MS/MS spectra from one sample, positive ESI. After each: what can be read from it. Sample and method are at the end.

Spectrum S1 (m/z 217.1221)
Tall (30-100%): m/z 97.102 [C7H13+ loss of C7H4O2]	101.060 [C5H9O2+ loss of C9H8]	111.044 [C6H7O2+ loss of C8H10]	125.096 [C8H13O+ loss of C6H4O]	129.055	147.065	199.114
Medium (10-30%): m/z 83.086 [C6H11+ loss of C8H6O2]	107.086 [C8H11+ loss of C6H6O2]	217.124 [C14H17O2+ precursor]
Result: Composition C14H17O2+; not identified further. Confidence 0.98. Elutes at 2.2 min.

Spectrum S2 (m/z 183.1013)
Tall (30-100%): m/z 99.044 [C5H7O2+ loss of C5H8O]	123.080 [C8H11O+ loss of C2H4O2]	165.091 [C10H13O2+ loss of H2O]	183.101 [C10H15O3+ precursor]
Medium (10-30%): m/z 95.086 [C7H11+ loss of C3H4O3]	121.101 [C9H13+ loss of CH2O3]	125.060 [C7H9O2+ loss of C3H6O]	127.075 [C7H11O2+ loss of C3H4O]	137.096 [C9H13O+ loss of CH2O2]	155.106 [C9H15O2+ loss of CO]
Result: Composition C10H15O3+; not identified further. Confidence 0.97. Elutes at 2.2 min.

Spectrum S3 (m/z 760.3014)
Tall (30-100%): m/z 173.060 [C11H9O2+]	205.086 [C12H13O3+]	265.107 [C14H17O5+]
Medium (10-30%): m/z 167.070 [C9H11O3+]	190.062 [C11H10O3+•]	206.089	217.086 [C13H13O3+]	235.096 [C13H15O4+]	249.112
Short (0-10%): m/z 401.159 [C22H25O7+]
Result: C34H46O18, seen as [M+NH4]+. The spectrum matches Eleutheroside E, C12COC(c3cc(OC)c(OC4OC(CO)C(O)C(O)C4O)c(OC)c3)C1COC2c1cc(OC)c(OC2OC(CO)C(O)C(O)C2O)c(OC)c1 (MSI level 2). Regioisomers cannot be ruled out by MS2. Class: Lignans, neolignans and related compounds > Lignan glycosides. Elutes at 2.3 min.

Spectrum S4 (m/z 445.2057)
Tall (30-100%): m/z 265.143 [C15H21O4+ loss of C6H12O6]
Medium (10-30%): m/z 111.044 [C6H7O2+]	175.075 [C11H11O2+]	193.086 [C11H13O3+]	247.132 [C15H19O3+ loss of C6H14O7]	266.146
Short (0-10%): m/z 159.117 [C12H15+]	187.112 [C13H15O+]	199.111 [C14H15O+]	217.122 [C14H17O2+]
Result: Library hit: CC(C=CC1(O)C2(C)COC1(C)CC(OC1OC(CO)C(O)C(O)C1O)C2)=CC(=O)O; C21H32O10; [M+H]+. Isomers are not excluded. (Lipids and lipid-like molecules > Prenol lipids). Elutes at 2.1 min.

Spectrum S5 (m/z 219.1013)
Tall (30-100%): m/z 174.067 [C11H10O2+•]	189.091 [C12H13O2+ loss of CH2O]	201.091 [C13H13O2+ loss of H2O]	219.101 [C13H15O3+ precursor]
Medium (10-30%): m/z 123.080 [C8H11O+ loss of C5H4O2]	131.086 [C10H11+ loss of C3H4O3]	151.075 [C9H11O2+ loss of C4H4O]	159.080 [C11H11O+ loss of C2H4O2]	175.075 [C11H11O2+ loss of C2H4O]	190.094
Result: Composition C13H15O3+; not identified further. Confidence 1.00. Elutes at 2.3 min.

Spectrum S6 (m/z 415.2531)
Tall (30-100%): m/z 89.060 [C4H9O2+ (*CCOCCO)]	133.086 [C6H13O3+ (*CCOCCOCCO)]
Medium (10-30%): m/z 177.112 [C8H17O4+ (*CCOCCOCCOCCO)]
Short (0-10%): m/z 87.045 [C4H7O2+]	90.063	134.089	415.253 [C18H39O10+ precursor]
Result: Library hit: Nonaethylene glycol; C18H38O10; [M+H]+; OCCOCCOCCOCCOCCOCCOCCOCCOCCO. Class: Organooxygen compounds. Elutes at 2.1 min.

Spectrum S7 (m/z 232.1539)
Tall (30-100%): m/z 196.133 [C11H18NO2+ loss of 2 H2O]	214.143 [C11H20NO3+ loss of H2O]
Medium (10-30%): m/z 215.147
Short (0-10%): m/z 83.086 [C6H11+ loss of C5H11NO4]	97.101 [C7H13+ loss of C4H9NO4]	124.112 [C8H14N+ loss of C3H8O4]	125.096 [C8H13O+ loss of C3H9NO3]	197.136	215.127	232.154 [C11H22NO4+ precursor]
Result: Composition C11H22NO4+; not identified further. Confidence 1.00. Elutes at 2.2 min.

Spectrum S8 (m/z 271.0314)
Tall (30-100%): m/z 108.045 [C6H6NO+ loss of C3H5N3OS2]	156.011 [C6H6NO2S+ loss of C3H5N3S]
Medium (10-30%): m/z 92.050 [C6H6N+ loss of C3H5N3O2S2]	102.055	271.032 [C9H11N4O2S2+ precursor]
Short (0-10%): m/z 93.070	135.080	157.015	158.007	211.075
Result: Formula C9H10N4O2S2, ion [M+H]+. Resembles sulfamethizole (c1(NS(=O)(=O)c2ccc(N)cc2)nnc(C)s1) but not peak for peak; possibly an isomer. Belongs to Benzenoids / Benzene and substituted derivatives. Elutes at 2.2 min.

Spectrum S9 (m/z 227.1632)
Tall (30-100%): m/z 109.101 [C8H13+ loss of C5H10O3]	123.081 [C8H11O+ loss of C5H12O2]	133.101 [C10H13+ loss of C3H10O3]	151.112 [C10H15O+ loss of C3H8O2]	169.086 [C9H13O3+ loss of C4H10]	209.153 [C13H21O2+ loss of H2O]
Medium (10-30%): m/z 99.044 [C5H7O2+ loss of C8H16O]	127.112 [C8H15O+ loss of C5H8O2]	173.165	191.143 [C13H19O+ loss of 2 H2O]
Result: Composition C13H23O3+; not identified further. Confidence 1.00. Elutes at 2.3 min.

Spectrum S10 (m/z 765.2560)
Tall (30-100%): m/z 765.257 [C34H46NaO18+ precursor]
Medium (10-30%): m/z 603.204 [C28H36NaO13+ loss of C6H10O5]
Short (0-10%): m/z 185.042 [C6H10NaO5+]	249.112	440.142	441.151 [C22H26NaO8+]	601.191 [C28H34NaO13+ loss of C6H12O5]	602.198 [C28H35NaO13+•]	604.208	605.215
Result: [M+Na]+ of Eleutheroside E (C34H46O18); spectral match. COc1cc(C2OCC3C(c4cc(OC)c(OC5OC(CO)C(O)C(O)C5O)c(OC)c4)OCC23)cc(OC)c1OC1OC(CO)C(O)C(O)C1O No standard was run, so an isomer is possible. Compound class: Lignans, neolignans and related compounds > Lignan glycosides. Elutes at 2.3 min.

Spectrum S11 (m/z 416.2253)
Tall (30-100%): m/z 123.117 [C9H15+]	202.107 [C9H16NO4+]	216.123 [C10H18NO4+]	416.227 [C20H34NO8+ precursor]
Medium (10-30%): m/z 81.070 [C6H9+]	89.060 [C4H9O2+]	145.049 [C6H9O4+]	159.065 [C7H11O4+]	203.111
Short (0-10%): m/z 84.081 [C5H10N+]
Result: Ion C20H34NO8+, likely [M+H]+ of C20H33NO8; structure open. Confidence 0.96. Elutes at 2.2 min.

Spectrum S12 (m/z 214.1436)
Tall (30-100%): m/z 154.122 [C9H16NO+ loss of C2H4O2]	172.133 [C9H18NO2+ loss of C2H2O]
Medium (10-30%): m/z 95.086 [C7H11+ loss of C4H9NO3]	109.101 [C8H13+ loss of C3H7NO3]	137.096 [C9H13O+ loss of C2H7NO2]	155.106 [C9H15O2+ loss of C2H5NO]	196.133 [C11H18NO2+ loss of H2O]	214.143 [C11H20NO3+ precursor]
Short (0-10%): m/z 119.086 [C9H11+ loss of C2H9NO3]	155.126
Result: Composition C11H20NO3+; not identified further. Confidence 0.98. Elutes at 2.2 min.

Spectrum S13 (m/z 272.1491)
Tall (30-100%): m/z 102.055 [C4H8NO2+ loss of C9H14O3]	158.081 [C7H12NO3+ loss of C6H10O2]	272.149 [C13H22NO5+ precursor]
Medium (10-30%): m/z 85.065 [C5H9O+ loss of C8H13NO4]	93.070 [C7H9+ loss of C6H13NO5]	109.065 [C7H9O+ loss of C6H13NO4]	120.066 [C4H10NO3+ loss of C9H12O2]	135.080 [C9H11O+ loss of C4H11NO4]	153.091 [C9H13O2+ loss of C4H9NO3]	156.011
Result: Composition C13H22NO5+; not identified further. Confidence 0.98. Elutes at 2.2 min.

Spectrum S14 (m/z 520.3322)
Tall (30-100%): m/z 89.060 [C4H9O2+ (*CCOCCO)]	133.086 [C6H13O3+ (*CCOCCOCCO)]
Medium (10-30%): m/z 177.112 [C8H17O4+ (*CCOCCOCCOCCO)]	503.306 [C22H47O12+ loss of NH3]
Short (0-10%): m/z 87.045 [C4H7O2+]	90.063	131.070 [C6H11O3+]	134.089	221.138 [C10H21O5+ (*CCOCCOCCOCCOCCO)]	504.309
Result: Level 2: undecaethylene glycol | C22H46O12 | [M+NH4]+ | OCCOCCOCCOCCOCCOCCOCCOCCOCCOCCOCCO. Belongs to Organic oxygen compounds > Organooxygen compounds. Elutes at 2.3 min.

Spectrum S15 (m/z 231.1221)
Tall (30-100%): m/z 83.086 [C6H11+ loss of C5H8O5]	111.081 [C7H11O+ loss of C4H8O4]	157.086 [C8H13O3+ loss of C3H6O2]	175.096 [C8H15O4+ loss of C3H4O]	213.112 [C11H17O4+ loss of H2O]	231.122 [C11H19O5+ precursor]
Medium (10-30%): m/z 129.091 [C7H13O2+ loss of C4H6O3]	139.075 [C8H11O2+ loss of C3H8O3]
Short (0-10%): m/z 84.089	176.100
Result: Composition C11H19O5+; not identified further. Confidence 0.99. Elutes at 2.3 min.
Candidates for C11H18O5 [M+H]+, with the chance of each: 0.24 8-(oxiran-2-ylmethoxy)-8-oxooctanoic acid, O=C(O)CCCCCCC(=O)OCC1CO1; 0.03 O=C1CCCCCCC(=O)OC(CO)CO1 (in silico); 0.73 something else

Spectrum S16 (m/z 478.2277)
Tall (30-100%): m/z 85.029 [C4H5O2+]	87.045 [C4H7O2+]	97.029 [C5H5O2+]	107.049 [C7H7O+]	115.039 [C5H7O3+]	133.049 [C5H9O4+]	149.060 [C9H9O2+]	149.096 [C10H13O+]
Medium (10-30%): m/z 89.060	173.096 [C12H13O+]
Result: C21H32O11, [M+NH4]+, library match (level 2). SMILES CC(CCc1ccc(O)cc1)OC1OC(COC2OCC(O)(CO)C2O)C(O)C(O)C1O Stereochemistry is not determined. Compound class: Lipids and lipid-like molecules > Fatty Acyls. Elutes at 2.2 min.

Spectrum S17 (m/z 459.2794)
Tall (30-100%): m/z 89.060 [C4H9O2+]	133.086 [C6H13O3+]
Medium (10-30%): m/z 177.112 [C8H17O4+]
Short (0-10%): m/z 87.045 [C4H7O2+]	90.063	103.039	131.070 [C6H11O3+]	134.089
Result: [M+H]+ of C20H42O11. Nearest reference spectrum decaethylene glycol, OCCOCCOCCOCCOCCOCCOCCOCCOCCOCCO; the fit is partial, so an isomer is as likely. Belongs to Organooxygen compounds. Elutes at 2.3 min.

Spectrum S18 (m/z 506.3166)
Tall (30-100%): m/z 89.060 [C4H9O2+]	133.086 [C6H13O3+]
Medium (10-30%): m/z 87.045 [C4H7O2+]	101.060	145.086	177.112 [C8H17O4+]	489.290 [C21H45O12+ loss of NH3]
Short (0-10%): m/z 134.089	189.112	195.122
Result: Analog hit: undecaethylene glycol | OCCOCCOCCOCCOCCOCCOCCOCCOCCOCCOCCO | [M+NH4]+ | delta -14.0157 | -CH2. Formula C21H44O12, [M+NH4]+. The formula is firmer than the structure. Elutes at 2.2 min.

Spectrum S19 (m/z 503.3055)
Tall (30-100%): m/z 89.060 [C4H9O2+ (*CCOCCO)]	133.086 [C6H13O3+ (*CCOCCOCCO)]
Medium (10-30%): m/z 177.112 [C8H17O4+ (*CCOCCOCCOCCO)]
Short (0-10%): m/z 87.045 [C4H7O2+]	90.063	103.039	131.070 [C6H11O3+]	134.089
Result: Level 2: undecaethylene glycol | C22H46O12 | [M+H]+ | OCCOCCOCCOCCOCCOCCOCCOCCOCCOCCOCCO. Class: Organic oxygen compounds / Organooxygen compounds. Elutes at 2.3 min.

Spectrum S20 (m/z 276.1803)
Tall (30-100%): m/z 88.076 [C4H10NO+ loss of C9H16O4]	106.087 [C4H12NO2+ loss of C9H14O3]	120.081 [C8H10N+ loss of C5H16O5]	166.086	258.170 [C13H24NO4+ loss of H2O]
Medium (10-30%): m/z 84.045 [C4H6NO+ loss of C9H20O4]	215.127 [C11H19O4+ loss of C2H7NO]	231.113	240.159 [C13H22NO3+ loss of 2 H2O]	276.181 [C13H26NO5+ precursor]
Result: Ion C13H26NO5+, likely [M+H]+ of C13H25NO5; structure open. Confidence 0.96. Elutes at 2.3 min.
Candidates for C13H25NO5 [M+H]+, with the chance of each: 0.06 O=C(O)CCCCCCCC(=O)N(CCO)CCO (in silico); 0.05 O=C(O)CCCCCCCC(=O)OCCNCCO (in silico); 0.89 something else

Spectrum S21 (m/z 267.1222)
Tall (30-100%): m/z 249.112 [C14H17O4+ loss of H2O]
Medium (10-30%): m/z 159.080 [C11H11O+ loss of C3H8O4]	187.075 [C12H11O2+ loss of C2H8O3]	250.115
Short (0-10%): m/z 131.085 [C10H11+ loss of C4H8O5]	161.096 [C11H13O+ loss of C3H6O4]	189.091 [C12H13O2+ loss of C2H6O3]	204.078	219.101 [C13H15O3+ loss of CH4O2]	231.101 [C14H15O3+ loss of 2 H2O]
Result: Ion C14H19O5+, likely [M+H]+ of C14H18O5; structure open. Confidence 0.95. Elutes at 2.3 min.

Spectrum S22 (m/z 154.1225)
Tall (30-100%): m/z 109.101 [C8H13+ loss of CH3NO]	154.123 [C9H16NO+ precursor]
Medium (10-30%): m/z 91.055 [C7H7+ loss of C2H9NO]	93.070 [C7H9+ loss of C2H7NO]	95.050 [C6H7O+ loss of C3H9N]	95.086 [C7H11+ loss of C2H5NO]	109.065 [C7H9O+ loss of C2H7N]	119.086 [C9H11+ loss of H2O + NH3]	137.096 [C9H13O+ loss of NH3]
Short (0-10%): m/z 81.070 [C6H9+ loss of C3H7NO]
Result: Composition C9H16NO+; not identified further. Confidence 0.96. Elutes at 2.3 min.

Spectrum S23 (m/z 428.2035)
Tall (30-100%): m/z 104.107 [C5H14NO+]	184.073 [C5H15NO4P+]
Medium (10-30%): m/z 86.097 [C5H12N+]	87.044 [C4H7O2+]	428.204 [C17H35NO9P+ precursor]
Short (0-10%): m/z 125.000 [C2H6O4P+]	154.122 [C9H16NO+]	172.133 [C9H18NO2+]	185.077	410.193 [C17H33NO8P+ loss of H2O]
Result: Lipid LPC 9:1;O2 (C17H34NO9P, [M+H]+); chains and positions are not fixed. Confidence 0.91. Elutes at 2.3 min.

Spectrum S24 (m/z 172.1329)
Tall (30-100%): m/z 109.101 [C8H13+ loss of CH5NO2]	154.122 [C9H16NO+ loss of H2O]	172.133 [C9H18NO2+ precursor]
Medium (10-30%): m/z 137.096 [C9H13O+ loss of H2O + NH3]	155.126
Short (0-10%): m/z 91.055 [C7H7+ loss of C2H11NO2]	93.070 [C7H9+ loss of C2H9NO2]	95.086 [C7H11+ loss of C2H7NO2]	119.086 [C9H11+ loss of 2 H2O + NH3]	136.112 [C9H14N+ loss of 2 H2O]
Result: Composition C9H18NO2+; not identified further. Confidence 1.00. Elutes at 2.2 min.

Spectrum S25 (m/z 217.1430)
Tall (30-100%): m/z 97.102 [C7H13+ loss of C4H8O4]	107.086 [C8H11+ loss of C3H10O4]	125.096 [C8H13O+ loss of C3H8O3]	217.143 [C11H21O4+ precursor]
Medium (10-30%): m/z 79.055 [C6H7+ loss of C5H14O4]	81.070 [C6H9+ loss of C5H12O4]	83.086 [C6H11+ loss of C5H10O4]	159.080	189.091	201.091
Result: Ion C11H21O4+, likely [M+H]+ of C11H20O4; structure open. Confidence 0.81. Elutes at 2.3 min.

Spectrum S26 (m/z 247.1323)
Tall (30-100%): m/z 95.050 [C6H7O+ loss of C9H12O2]	119.086 [C9H11+ loss of C6H8O3]	123.080 [C8H11O+ loss of C7H8O2]	131.086 [C10H11+ loss of C5H8O3]	145.101 [C11H13+ loss of C4H6O3]	159.080 [C11H11O+ loss of C4H8O2]	199.112 [C14H15O+ loss of CH4O2]	211.112 [C15H15O+ loss of 2 H2O]	229.122 [C15H17O2+ loss of H2O]	247.132 [C15H19O3+ precursor]
Result: Composition C15H19O3+; not identified further. Possibly formed in the source. Confidence 1.00. Elutes at 2.1 min.

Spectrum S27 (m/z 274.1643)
Tall (30-100%): m/z 102.055 [C4H8NO2+ loss of C9H16O3]	274.164 [C13H24NO5+ precursor]
Medium (10-30%): m/z 109.101 [C8H13+ loss of C5H11NO5]	184.133 [C10H18NO2+ loss of C3H6O3]	210.149 [C12H20NO2+ loss of CH2O2 + H2O]	228.159 [C12H22NO3+ loss of CH2O2]	256.154 [C13H22NO4+ loss of H2O]
Short (0-10%): m/z 103.058	106.086 [C4H12NO2+ loss of C9H12O3]	230.138 [C11H20NO4+ loss of C2H4O]
Result: Ion C13H24NO5+, likely [M+H]+ of C13H23NO5; structure open. Likely class: Carboxylic acids and derivatives. Confidence 0.72. Elutes at 2.3 min.

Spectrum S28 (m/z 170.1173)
Tall (30-100%): m/z 79.055 [C6H7+ loss of C3H9NO2]	83.086 [C6H11+ loss of C3H5NO2]	97.101 [C7H13+ loss of C2H3NO2]	107.086 [C8H11+ loss of CH5NO2]	124.112 [C8H14N+ loss of CH2O2]	125.096 [C8H13O+ loss of CH3NO]	135.080 [C9H11O+ loss of H2O + NH3]	142.122 [C8H16NO+ loss of CO]	170.117 [C9H16NO2+ precursor]
Medium (10-30%): m/z 153.091 [C9H13O2+ loss of NH3]
Result: Composition C9H16NO2+; not identified further. Confidence 1.00. Elutes at 2.2 min.

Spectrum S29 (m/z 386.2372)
Tall (30-100%): m/z 87.045 [C4H7O2+]	89.060 [C4H9O2+]	133.086 [C6H13O3+]	254.150	283.175 [C12H27O7+ loss of C4H9NO2]
Medium (10-30%): m/z 131.070 [C6H11O3+]	177.112 [C8H17O4+]	284.178
Short (0-10%): m/z 103.076 [C5H11O2+]	341.217 [C15H33O8+ loss of CH3NO]
Result: Ion C16H36NO9+, likely [M+NH4]+ of C16H32O9; structure open. Confidence 0.92. Elutes at 2.2 min.
Candidates for C16H32O9 [M+NH4]+, with the chance of each: 0.13 COC(=O)CCOCCOCCOCCOCCOCCOCCO; 0.87 something else

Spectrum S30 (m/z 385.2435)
Tall (30-100%): m/z 87.045 [C4H7O2+]	89.060 [C4H9O2+]	103.076 [C5H11O2+]	133.086 [C6H13O3+]	231.054
Medium (10-30%): m/z 147.101 [C7H15O3+]	213.043	249.064
Short (0-10%): m/z 177.112 [C8H17O4+]	369.211 [C16H33O9+ loss of CH4]
Result: Ion C17H37O9+, likely [M+H]+ of C17H36O9; structure open. Likely class: Organooxygen compounds. Confidence 0.95. Elutes at 2.3 min.
Candidates for C17H36O9 [M+H]+, with the chance of each: 0.49 COCCOCCOCCOCCOCCOCCOCCOCCO; 0.51 something else

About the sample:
Source given for the study: environmental samples
Mass spectrometer: Q Exactive
Material: surface swab
Extract: 50% ethanol swab
Setting: roommates apartment
Data set: MS Human Habitat Group 4
Accession: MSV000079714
